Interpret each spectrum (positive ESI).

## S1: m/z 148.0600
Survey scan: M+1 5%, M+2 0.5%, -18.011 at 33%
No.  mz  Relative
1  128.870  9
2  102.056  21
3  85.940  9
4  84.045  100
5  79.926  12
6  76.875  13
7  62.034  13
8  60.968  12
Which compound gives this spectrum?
Ion formula C5H10NO4+; adduct and structure open. Another ion of the same compound would help confirm this. RT = 11.2 min.
Peak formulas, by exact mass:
- m/z 102.056 C4H8NO2+ (CH2O2 lost)
- m/z 84.045 C4H6NO+ (CH2O2 + H2O lost)

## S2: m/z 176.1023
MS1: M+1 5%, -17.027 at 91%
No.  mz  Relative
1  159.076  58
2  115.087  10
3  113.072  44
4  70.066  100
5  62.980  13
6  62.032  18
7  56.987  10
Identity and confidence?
C6H13N3O3, seen as [M+H]+; assigned to Citrulline, NC(=O)NCCCC(N)C(=O)O. RT = 13.1 min.
Peak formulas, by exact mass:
- m/z 159.076 C6H11N2O3+ (NH3 lost)
- m/z 115.087 C5H11N2O+ (CH3NO2 lost)
- m/z 113.072 C5H9N2O+ (CH5NO2 lost)
- m/z 70.066 C4H8N+
Chance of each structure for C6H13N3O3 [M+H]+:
- Citrulline, NC(=O)NCCCC(N)C(=O)O: 0.93
- other: 0.07

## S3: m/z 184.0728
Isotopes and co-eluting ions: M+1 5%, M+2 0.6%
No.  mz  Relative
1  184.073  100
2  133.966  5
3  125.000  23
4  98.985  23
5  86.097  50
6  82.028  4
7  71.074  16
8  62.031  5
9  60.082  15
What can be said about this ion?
Ion formula C5H15NO4P+; adduct and structure open. RT = 13.6 min.
Peak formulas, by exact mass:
- m/z 184.073 C5H15NO4P+ precursor
- m/z 125.000 C2H6O4P+ (C3H9N lost)
- m/z 98.985 H4O4P+ (C5H11N lost)
- m/z 86.097 C5H12N+ (H3PO4 lost)
- m/z 82.028 C4H4NO+
- m/z 60.082 C3H10N+

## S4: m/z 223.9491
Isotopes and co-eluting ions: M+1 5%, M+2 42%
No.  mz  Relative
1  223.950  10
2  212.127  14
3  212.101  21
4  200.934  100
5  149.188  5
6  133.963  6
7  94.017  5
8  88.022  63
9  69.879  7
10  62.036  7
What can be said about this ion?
No annotation. RT = 5.5 min

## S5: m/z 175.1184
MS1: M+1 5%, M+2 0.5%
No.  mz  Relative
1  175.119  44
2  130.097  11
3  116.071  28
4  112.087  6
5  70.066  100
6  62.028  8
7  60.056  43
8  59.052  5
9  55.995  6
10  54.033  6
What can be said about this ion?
Level 2: Arginine | C6H14N4O2 | [M+H]+ | C(CCC(N)C(=O)O)N=C(N)N. RT = 22.4 min.
Peak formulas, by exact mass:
- m/z 175.119 C6H15N4O2+ precursor
- m/z 130.097 C5H12N3O+ (CH3NO lost)
- m/z 116.071 C5H10NO2+ (CH5N3 lost)
- m/z 112.087 C5H10N3+ (CH5NO2 lost)
- m/z 70.066 C4H8N+

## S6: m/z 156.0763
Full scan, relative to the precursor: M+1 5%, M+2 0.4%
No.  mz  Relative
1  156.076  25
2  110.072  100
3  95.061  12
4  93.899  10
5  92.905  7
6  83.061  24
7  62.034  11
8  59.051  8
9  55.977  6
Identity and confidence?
C6H9N3O2, seen as [M+H]+; assigned to histidine, NC(Cc1c[nH]cn1)C(=O)O. RT = 12.4 min.
Peak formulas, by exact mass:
- m/z 156.076 C6H10N3O2+ precursor
- m/z 110.072 C5H8N3+ histidine immonium
- m/z 95.061 C5H7N2+ (CH3NO2 lost)
- m/z 83.061 C4H7N2+ (C2H3NO2 lost)
Chance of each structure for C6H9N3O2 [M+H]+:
- histidine, NC(Cc1c[nH]cn1)C(=O)O: 0.91
- other: 0.09

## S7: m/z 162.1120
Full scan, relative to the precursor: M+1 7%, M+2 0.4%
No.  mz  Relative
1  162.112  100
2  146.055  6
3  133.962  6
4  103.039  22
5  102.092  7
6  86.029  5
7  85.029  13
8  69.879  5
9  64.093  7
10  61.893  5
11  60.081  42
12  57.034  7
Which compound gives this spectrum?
Ion formula C7H16NO3+; adduct and structure open. RT = 11.8 min.
Peak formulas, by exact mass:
- m/z 162.112 C7H16NO3+ precursor
- m/z 103.039 C4H7O3+ (C3H9N lost)
- m/z 102.092 C5H12NO+ (C2H4O2 lost)
- m/z 85.029 C4H5O2+ (C3H11NO lost)
- m/z 60.081 C3H10N+
- m/z 57.034 C3H5O+

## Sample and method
Mass spectrometer: Thermo Q Exactive Orbitrap
Run type: blank
Data set: Exogenous L-serine supply protects against retinopathy of prematurity in a murine model
Accession: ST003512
